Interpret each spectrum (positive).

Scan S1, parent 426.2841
[70.065, 73] [C4H8N+]; [81.070, 27] [C6H9+]; [84.081, 21] [C5H10N+]; [93.070, 16] [C7H9+]; [95.085, 37] [C7H11+]; [107.086, 24] [C8H11+]; [109.101, 20] [C8H13+]; [116.071, 100] [C5H10NO2+]; [119.085, 25] [C9H11+]; [121.102, 20] [C9H13+]; [122.071, 43]; [133.101, 22] [C10H13+]; [142.087, 24] [C7H12NO2+]; [177.055, 30] [C10H9O3+]; [177.164, 21] [C13H21+]; [254.175, 27] [C14H24NO3+]; [293.212, 20] [C18H29O3+]; [380.281, 24] [C22H38NO4+]
Annotation: Composition C23H40NO6+; not identified further. (p = 0.98). It comes off at 4.0 min.

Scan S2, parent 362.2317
[86.096, 19] [C5H12N+]; [91.054, 4] [C7H7+]; [105.034, 4] [C7H5O+]; [105.070, 4]; [119.085, 5] [C9H11+]; [131.085, 12] [C10H11+]; [143.086, 6] [C11H11+]; [157.101, 4] [C12H13+]; [159.080, 6] [C11H11O+]; [185.096, 9] [C13H13O+]; [185.132, 11] [C14H17+]; [203.143, 7] [C14H19O+]; [213.127, 14] [C15H17O+]; [231.138, 100] [C15H19O2+]; [232.141, 8]; [316.227, 5] [C20H30NO2+]; [344.222, 10] [C21H30NO3+]; [362.233, 30] [C21H32NO4+ (precursor)]
Annotation: C21H32NO4+; most likely C21H31NO4 as [M+H]+. No structure assigned. (p = 0.78). It comes off at 4.0 min.

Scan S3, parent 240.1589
[70.065, 4] [C4H8N+]; [71.086, 13] [C5H11+]; [81.070, 2]; [83.060, 2]; [84.044, 3] [C4H6NO+]; [95.085, 3] [C7H11+]; [96.081, 7] [C6H10N+]; [99.080, 7] [C6H11O+]; [107.086, 2]; [114.091, 4] [C6H12NO+]; [129.066, 2]; [142.086, 63] [C7H12NO2+]; [157.101, 3] [C12H13+]; [183.117, 3]; [194.154, 28] [C12H20NO+]; [197.132, 2]; [222.148, 2]; [240.159, 100] [C13H22NO3+ (precursor)]
Annotation: C13H22NO3+; most likely C13H21NO3 as [M+H]+. No structure assigned. Class: Carboxylic acids and derivatives. (p = 0.70). It comes off at 4.0 min.

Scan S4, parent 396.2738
[67.054, 1] [C5H7+]; [68.050, 1] [C4H6N+]; [81.070, 1]; [84.081, 1] [C5H10N+]; [87.044, 4] [C4H7O2+]; [95.085, 1] [C7H11+]; [109.101, 1] [C8H13+]; [138.128, 5] [C9H16N+]; [182.117, 1] [C10H16NO2+]; [253.195, 1] [C19H25+]; [264.195, 1] [C16H26NO2+]; [267.120, 1]; [292.226, 21] [C18H30NO2+]; [293.231, 2]; [310.237, 13] [C18H32NO3+]; [311.241, 1]; [368.243, 1] [C20H34NO5+]; [396.274, 100] [C22H38NO5+ (precursor)]
Annotation: Best ion formula, uncertain: C22H38NO5+. (p = 0.77). It comes off at 4.0 min.

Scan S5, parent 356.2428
[67.055, 16] [C5H7+]; [70.065, 19] [C4H8N+]; [81.070, 18] [C6H9+]; [93.070, 17] [C7H9+]; [95.086, 43] [C7H11+]; [107.085, 14] [C8H11+]; [109.101, 24] [C8H13+]; [119.085, 14] [C9H11+]; [121.101, 13] [C9H13+]; [130.123, 48] [C7H16NO+]; [166.123, 17] [C10H16NO+]; [184.133, 51] [C10H18NO2+]; [202.143, 18] [C10H20NO3+]; [254.138, 13] [C13H20NO4+]; [278.211, 25] [C17H28NO2+]; [296.221, 100] [C17H30NO3+]; [338.232, 82] [C19H32NO4+]; [356.244, 58] [C19H34NO5+ (precursor)]
Annotation: Composition C19H34NO5+; not identified further. (p = 0.99). It comes off at 4.0 min.

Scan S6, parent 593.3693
[85.028, 29] [C4H5O2+]; [85.065, 12] [C5H9O+]; [107.085, 12] [C8H11+]; [109.101, 13] [C8H13+]; [121.101, 17] [C9H13+]; [127.039, 10] [C6H7O3+]; [133.101, 11] [C10H13+]; [145.101, 10] [C11H13+]; [147.117, 20] [C11H15+]; [157.101, 38] [C12H13+]; [159.117, 16] [C12H15+]; [171.117, 10] [C13H15+]; [253.195, 100] [C19H25+]; [254.198, 9]; [271.205, 85] [C19H27O+]; [413.305, 23] [C27H41O3+]; [431.315, 15] [C27H43O4+]; [433.258, 9] [C25H37O6+]
Annotation: C33H53O9+; most likely C33H52O9 as [M+H]+. No structure assigned. Class: Steroids and steroid derivatives. (p = 0.98). It comes off at 4.0 min.

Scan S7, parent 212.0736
[67.055, 10] [C5H7+]; [81.034, 30] [C5H5O+]; [83.049, 12] [C5H7O+]; [83.086, 13] [C6H11+]; [91.054, 9] [C7H7+]; [93.070, 10] [C7H9+]; [94.065, 17] [C6H8N+]; [95.049, 12] [C6H7O+]; [105.070, 9] [C8H9+]; [119.085, 9] [C9H11+]; [120.081, 73] [C8H10N+]; [134.096, 13] [C9H12N+]; [164.070, 100] [C9H10NO2+]; [166.069, 26] [C9H12NS+]; [169.101, 9]; [178.086, 22] [C10H12NO2+]; [193.122, 10]; [212.074, 83] [C10H14NO2S+ (precursor)]
Annotation: Composition C10H14NO2S+; not identified further. (p = 0.98). It comes off at 4.1 min.

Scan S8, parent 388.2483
[67.055, 3] [C5H7+]; [69.070, 2] [C5H9+]; [81.070, 4] [C6H9+]; [93.070, 2] [C7H9+]; [95.086, 4] [C7H11+]; [97.101, 2] [C7H13+]; [102.055, 3] [C4H8NO2+]; [107.085, 2] [C8H11+]; [109.101, 2] [C8H13+]; [119.085, 2] [C9H11+]; [121.101, 3] [C9H13+]; [125.096, 3] [C8H13O+]; [145.101, 2] [C11H13+]; [230.118, 2] [C14H16NO2+]; [231.125, 2] [C14H17NO2+•]; [342.242, 3] [C22H32NO2+]; [370.238, 16] [C23H32NO3+]; [388.248, 100] [C23H34NO4+ (precursor)]
Annotation: Composition C23H34NO4+; not identified further. (p = 0.99). It comes off at 4.2 min.

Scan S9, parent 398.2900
[70.065, 22] [C4H8N+]; [81.070, 8] [C6H9+]; [86.060, 7] [C4H8NO+]; [95.085, 7] [C7H11+]; [97.101, 12] [C7H13+]; [98.096, 16] [C6H12N+]; [104.071, 13] [C4H10NO2+]; [107.085, 7] [C8H11+]; [112.076, 50] [C6H10NO+]; [114.092, 7] [C6H12NO+]; [125.096, 14] [C8H13O+]; [189.112, 11] [C9H17O4+]; [212.164, 42] [C12H22NO2+]; [250.180, 9] [C15H24NO2+]; [258.170, 13] [C13H24NO4+]; [268.190, 21] [C15H26NO3+]; [284.185, 16] [C15H26NO4+]; [398.289, 100] [C22H40NO5+ (precursor)]
Annotation: C22H40NO5+; most likely C22H39NO5 as [M+H]+. No structure assigned. (p = 0.71). It comes off at 4.2 min.

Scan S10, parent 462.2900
[56.050, 46] [C3H6N+]; [61.011, 11] [C2H5S+]; [81.070, 7] [C6H9+]; [93.070, 9] [C7H9+]; [95.085, 9] [C7H11+]; [97.101, 7] [C7H13+]; [102.055, 7] [C4H8NO2+]; [104.053, 100] [C4H10NS+]; [107.086, 6] [C8H11+]; [128.107, 9] [C7H14NO+]; [133.032, 43] [C5H9O2S+]; [136.062, 12]; [150.058, 58] [C5H12NO2S+]; [152.057, 13]; [174.112, 12] [C8H16NO3+]; [175.115, 10] [C9H19OS+]; [277.216, 18] [C18H29O2+]; [426.265, 9]
Annotation: Best ion formula, uncertain: C23H44NO6S+. (p = 0.72). It comes off at 4.3 min.

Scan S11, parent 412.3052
[70.065, 3] [C4H8N+]; [81.070, 4] [C6H9+]; [83.086, 3] [C6H11+]; [84.081, 15] [C5H10N+]; [95.086, 4] [C7H11+]; [97.101, 4] [C7H13+]; [107.085, 3] [C8H11+]; [112.112, 10] [C7H14N+]; [125.096, 6] [C8H13O+]; [126.091, 64] [C7H12NO+]; [128.107, 5] [C7H14NO+]; [184.073, 9] [C9H12O4+•]; [226.180, 43] [C13H24NO2+]; [264.195, 4] [C16H26NO2+]; [282.206, 13] [C16H28NO3+]; [293.211, 3] [C18H29O3+]; [394.296, 5] [C23H40NO4+]; [412.306, 100] [C23H42NO5+ (precursor)]
Annotation: Composition C23H42NO5+; not identified further. (p = 0.92). It comes off at 4.4 min.

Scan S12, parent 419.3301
[81.070, 25] [C6H9+]; [95.085, 44] [C7H11+]; [105.070, 19] [C8H9+]; [107.085, 30] [C8H11+]; [109.101, 35] [C8H13+]; [119.085, 28] [C9H11+]; [121.101, 23] [C9H13+]; [124.039, 22]; [133.101, 27] [C10H13+]; [145.101, 28] [C11H13+]; [147.117, 24] [C11H15+]; [159.117, 31] [C12H15+]; [173.132, 29] [C13H17+]; [187.148, 23] [C14H19+]; [189.164, 24] [C14H21+]; [199.148, 18] [C15H19+]; [201.164, 28] [C15H21+]; [419.331, 100] [C30H43O+ (precursor)]
Annotation: Level 4: C30H43O+. It comes off at 4.4 min.

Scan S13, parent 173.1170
[55.055, 6] [C4H7+]; [59.050, 6] [C3H7O+]; [67.054, 91] [C5H7+]; [71.049, 3]; [81.070, 11] [C6H9+]; [83.086, 10] [C6H11+]; [85.065, 4]; [91.054, 5] [C7H7+]; [95.085, 5] [C7H11+]; [105.033, 7]; [109.101, 100] [C8H13+]; [110.104, 4]; [111.080, 4]; [117.070, 5]; [119.085, 6] [C9H11+]; [131.085, 5]; [145.065, 5]; [173.117, 6] [C9H17O3+ (precursor)]
Annotation: Composition C9H17O3+; not identified further. (p = 1.00). It comes off at 4.5 min.

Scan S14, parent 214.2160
[67.055, 16] [C5H7+]; [69.070, 11] [C5H9+]; [71.086, 18] [C5H11+]; [81.070, 16] [C6H9+]; [85.101, 11] [C6H13+]; [93.070, 8] [C7H9+]; [95.085, 23] [C7H11+]; [99.080, 11] [C6H11O+]; [109.101, 17] [C8H13+]; [113.096, 8] [C7H13O+]; [131.086, 10]; [157.101, 9]; [159.117, 14]; [171.116, 8]; [173.059, 14]; [173.132, 9]; [196.206, 42] [C13H26N+]; [214.216, 100] [C13H28NO+ (precursor)]
Annotation: C13H28NO+; most likely C13H27NO as [M+H]+. No structure assigned. (p = 0.97). It comes off at 4.5 min.

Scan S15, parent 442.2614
[61.011, 6] [C2H5S+]; [81.070, 3]; [85.028, 3]; [86.097, 4] [C5H12N+]; [87.026, 10] [C4H7S+]; [95.085, 3]; [109.101, 3]; [121.101, 3]; [133.032, 75] [C5H9O2S+]; [138.128, 16] [C9H16N+]; [145.028, 3]; [177.055, 11] [C10H9O3+]; [178.058, 3]; [292.226, 10] [C18H30NO2+]; [310.237, 20] [C18H32NO3+]; [396.256, 4] [C22H38NO3S+]; [424.251, 8] [C23H38NO4S+]; [442.261, 100] [C23H40NO5S+ (precursor)]
Annotation: C23H40NO5S+; most likely C23H39NO5S as [M+H]+. No structure assigned. (p = 0.71). It comes off at 4.5 min.

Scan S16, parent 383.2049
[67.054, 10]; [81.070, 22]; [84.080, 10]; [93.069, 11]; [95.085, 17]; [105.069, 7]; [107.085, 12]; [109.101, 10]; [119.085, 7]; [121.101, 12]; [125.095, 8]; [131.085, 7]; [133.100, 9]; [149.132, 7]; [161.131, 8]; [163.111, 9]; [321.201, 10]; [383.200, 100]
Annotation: Unknown. It comes off at 4.6 min.

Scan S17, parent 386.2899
[55.055, 3]; [67.055, 12] [C5H7+]; [69.070, 6] [C5H9+]; [79.055, 5] [C6H7+]; [81.070, 12] [C6H9+]; [83.086, 4]; [93.070, 8] [C7H9+]; [95.085, 14] [C7H11+]; [107.085, 7] [C8H11+]; [109.101, 11] [C8H13+]; [121.101, 3]; [140.143, 11] [C9H18N+]; [154.159, 14] [C10H20N+]; [163.112, 4]; [200.164, 100] [C11H22NO2+]; [258.170, 11] [C13H24NO4+]; [349.197, 7]; [351.214, 20]
Annotation: Best ion formula, uncertain: C21H40NO5+. (p = 0.53). It comes off at 4.6 min.

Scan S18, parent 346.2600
[55.055, 40] [C4H7+]; [57.034, 51] [C3H5O+]; [67.054, 48] [C5H7+]; [81.070, 70] [C6H9+]; [93.070, 89] [C7H9+]; [95.086, 83] [C7H11+]; [105.070, 48] [C8H9+]; [107.086, 65] [C8H11+]; [109.101, 100] [C8H13+]; [119.085, 66] [C9H11+]; [121.101, 95] [C9H13+]; [125.096, 52] [C8H13O+]; [131.085, 50] [C10H11+]; [133.101, 53] [C10H13+]; [145.101, 51] [C11H13+]; [147.080, 48] [C10H11O+]; [273.185, 67]; [303.192, 53]
Annotation: Best formula C18H32O5 as [M+NH4]+; not identified further. It comes off at 4.6 min.

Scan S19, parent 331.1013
[81.034, 13] [C5H5O+]; [97.028, 7] [C5H5O2+]; [109.028, 100] [C6H5O2+]; [110.032, 3]; [127.039, 80] [C6H7O3+]; [128.042, 3]; [139.039, 4] [C7H7O3+]; [169.049, 19] [C8H9O4+]; [203.179, 3]; [313.252, 2]; [315.049, 2]
Annotation: Composition C14H19O9+; not identified further. Class: Carboxylic acids and derivatives. (p = 1.00). It comes off at 4.6 min.
Chance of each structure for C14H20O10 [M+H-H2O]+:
- CC(=O)OCC1OC(O)C(OC(C)=O)C(OC(C)=O)C1OC(C)=O: 0.18
- not listed: 0.82

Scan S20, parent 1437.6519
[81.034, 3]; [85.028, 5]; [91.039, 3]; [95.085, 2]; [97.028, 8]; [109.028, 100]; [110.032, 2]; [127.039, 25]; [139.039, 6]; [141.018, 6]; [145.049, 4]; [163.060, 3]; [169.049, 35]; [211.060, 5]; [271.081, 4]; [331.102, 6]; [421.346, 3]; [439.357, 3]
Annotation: The ion is best explained as . It comes off at 4.6 min.

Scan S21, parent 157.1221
[55.055, 46] [C4H7+]; [57.070, 12] [C4H9+]; [67.055, 15] [C5H7+]; [69.070, 100] [C5H9+]; [71.086, 15] [C5H11+]; [79.054, 27] [C6H7+]; [81.070, 20] [C6H9+]; [83.049, 69] [C5H7O+]; [93.070, 43] [C7H9+]; [95.085, 33] [C7H11+]; [97.065, 29] [C6H9O+]; [97.101, 42] [C7H13+]; [115.964, 16]; [121.101, 25] [C9H13+]; [129.070, 38]; [139.112, 46] [C9H15O+]; [142.078, 30]; [157.121, 22] [C9H17O2+ (precursor)]
Annotation: C9H17O2+; most likely C9H16O2 as [M+H]+. No structure assigned. Class: Lactones. (p = 0.90). It comes off at 4.7 min.
Chance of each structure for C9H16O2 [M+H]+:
- Delta-nonalactone, CCCCC1CCCC(=O)O1: 0.23
- -Nonanolactone, CCCCCC1CCC(=O)O1: 0.14
- 3-Methyl-4-octanolide, CCCCC1OC(=O)CC1C: 0.05
- 4-Hydroxynonenal, CCCCCC(O)C=CC=O: 0.03
- not listed: 0.55

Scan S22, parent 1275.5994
[81.034, 4]; [85.028, 3]; [91.039, 2]; [95.085, 2]; [97.028, 7] [C5H5O2+]; [109.028, 100] [C6H5O2+]; [110.032, 2]; [127.039, 25] [C6H7O3+]; [139.039, 6] [C7H7O3+]; [141.018, 8] [C6H5O4+]; [169.049, 31] [C8H9O4+]; [211.060, 4]; [271.081, 3]; [331.102, 4] [C14H19O9+]
Annotation: Composition C61H95O28+; not identified further. (p = 0.97). It comes off at 4.8 min.

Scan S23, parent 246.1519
[81.001, 85] [CH5O2S+]; [81.070, 40] [C6H9+]; [93.070, 36] [C7H9+]; [95.086, 32] [C7H11+]; [105.070, 26] [C8H9+]; [107.085, 44] [C8H11+]; [119.085, 29] [C9H11+]; [121.101, 30] [C9H13+]; [131.086, 26] [C10H11+]; [133.101, 30] [C10H13+]; [145.101, 29] [C11H13+]; [161.132, 31] [C12H17+]; [166.159, 37] [C11H20N+]; [173.132, 59]; [201.126, 29]; [227.179, 45]; [229.122, 25]; [246.153, 100] [C12H24NO2S+ (precursor)]
Annotation: C12H24NO2S+; most likely C12H23NO2S as [M+H]+. No structure assigned. (p = 0.93). It comes off at 4.8 min.
Chance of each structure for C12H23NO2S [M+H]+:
- CS(=O)(=O)CCCCCCCCCCC#N (in silico): 0.19
- not listed: 0.81

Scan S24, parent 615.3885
[81.070, 45] [C6H9+]; [93.070, 37] [C7H9+]; [95.085, 100] [C7H11+]; [107.085, 78] [C8H11+]; [109.101, 69] [C8H13+]; [119.086, 46] [C9H11+]; [121.101, 68] [C9H13+]; [133.101, 57] [C10H13+]; [135.117, 82] [C10H15+]; [147.117, 47] [C11H15+]; [149.132, 51] [C11H17+]; [159.117, 46] [C12H15+]; [161.132, 39] [C12H17+]; [173.133, 39] [C13H17+]; [175.148, 51] [C13H19+]; [189.163, 55] [C14H21+]; [201.164, 47] [C15H21+]; [203.179, 37] [C15H23+]
Annotation: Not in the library, but it fragments like a known compound (CC(=O)OCC1(C)C(OC(C)=O)CCC2(C)CC3CCC4=C(CC(=O)C5C4(C)CCC(OC(C)=O)C5(C)C)CC3(C)CC21) offset by +15.9949 = +O. Ion C36H55O8+, neutral C36H54O8. Likely change: an extra oxygen (hydroxylated or oxidized form). It comes off at 4.8 min.

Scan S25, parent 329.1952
[55.055, 16] [C4H7+]; [67.055, 18] [C5H7+]; [69.034, 5] [C4H5O+]; [79.054, 6] [C6H7+]; [81.070, 12] [C6H9+]; [83.086, 15] [C6H11+]; [93.070, 8] [C7H9+]; [95.085, 100] [C7H11+]; [97.101, 49] [C7H13+]; [107.085, 15] [C8H11+]; [123.080, 19] [C8H11O+]; [125.096, 60] [C8H13O+]; [135.080, 7] [C9H11O+]; [141.091, 16] [C8H13O2+]; [153.091, 5] [C9H13O2+]; [171.102, 10] [C9H15O3+]; [189.112, 52] [C9H17O4+]; [329.199, 6] [C17H29O6+ (precursor)]
Annotation: Composition C17H29O6+; not identified further. (p = 0.97). It comes off at 4.8 min.

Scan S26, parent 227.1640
[67.055, 23] [C5H7+]; [70.065, 8]; [71.049, 100] [C4H7O+]; [79.054, 12] [C6H7+]; [81.070, 36] [C6H9+]; [91.054, 6] [C7H7+]; [93.070, 21] [C7H9+]; [95.085, 21] [C7H11+]; [107.086, 11] [C8H11+]; [121.101, 14] [C9H13+]; [125.096, 9] [C8H13O+]; [131.085, 8] [C10H11+]; [133.101, 7] [C10H13+]; [135.117, 24] [C10H15+]; [145.101, 9] [C11H13+]; [149.132, 7] [C11H17+]; [159.117, 12] [C12H15+]; [163.112, 15] [C11H15O+]
Annotation: Composition C13H23O3+; not identified further. (p = 1.00). It comes off at 4.9 min.

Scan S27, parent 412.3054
[67.054, 3]; [70.065, 24] [C4H8N+]; [81.070, 7] [C6H9+]; [93.070, 3]; [95.085, 7] [C7H11+]; [107.085, 4] [C8H11+]; [109.101, 5] [C8H13+]; [116.071, 52] [C5H10NO2+]; [121.101, 3]; [125.096, 3]; [133.101, 4]; [135.117, 3]; [159.117, 3]; [161.132, 3]; [210.148, 4] [C12H20NO2+]; [238.144, 7] [C13H20NO3+]; [256.154, 100] [C13H22NO4+]; [257.157, 5]
Annotation: C23H42NO5+; most likely C23H41NO5 as [M+H]+. No structure assigned. (p = 0.89). It comes off at 4.9 min.

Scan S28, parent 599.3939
[81.070, 42] [C6H9+]; [95.085, 100] [C7H11+]; [107.085, 57] [C8H11+]; [109.101, 75] [C8H13+]; [119.086, 44] [C9H11+]; [121.101, 66] [C9H13+]; [133.101, 48] [C10H13+]; [135.117, 58] [C10H15+]; [147.117, 45] [C11H15+]; [149.132, 40] [C11H17+]; [161.132, 52] [C12H17+]; [163.148, 37] [C12H19+]; [175.148, 45] [C13H19+]; [189.164, 53] [C14H21+]; [201.163, 47] [C15H21+]; [203.180, 45] [C15H23+]; [215.179, 42] [C16H23+]; [229.195, 44] [C17H25+]
Annotation: Level 2: C36H54O7 | [M+H]+ | C1(OC(C)=O)CCC2(C)CC3CCC4=C(CC(=O)C5C4(C)CCC(OC(C)=O)C5(C)C)CC3(C)CC2C1(C)COC(C)=O Ambiguous: CC(=O)OCC1(C)C(OC(C)=O)CCC2(C)CC3CCC4C(=CC(=O)C5C(C)(C)C(OC(C)=O)CCC45C)CC3(C)CC21 fits too. It comes off at 4.9 min.

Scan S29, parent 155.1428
[55.055, 4]; [67.055, 25] [C5H7+]; [71.049, 100] [C4H7O+]; [72.937, 22]; [81.070, 22] [C6H9+]; [90.948, 8]; [95.085, 4] [C7H11+]; [109.101, 4] [C8H13+]; [113.964, 32]; [131.974, 15]
Annotation: C10H19O+; most likely C10H18O as [M+H]+. No structure assigned. (p = 0.98). It comes off at 5.0 min.
Chance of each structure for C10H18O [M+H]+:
- dec-3-en-2-one, CCCCCCC=CC(C)=O: 0.20
- dec-2-enal, CCCCCCCC=CC=O: 0.08
- Linalool, C=CC(C)(O)CCC=C(C)C: 0.08
- not listed: 0.64

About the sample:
Source given for the study: C57BL/6N
Acquired on: Q Exactive
Run details: latitude and longitude as deposited: 42.06 N, 87.67 W; extract: methanol-water (1:1); material: control food; method: C18 reverse phase, positive mode, Q Exactive; time: post stress
Data set: ONR Primary - Stool
MassIVE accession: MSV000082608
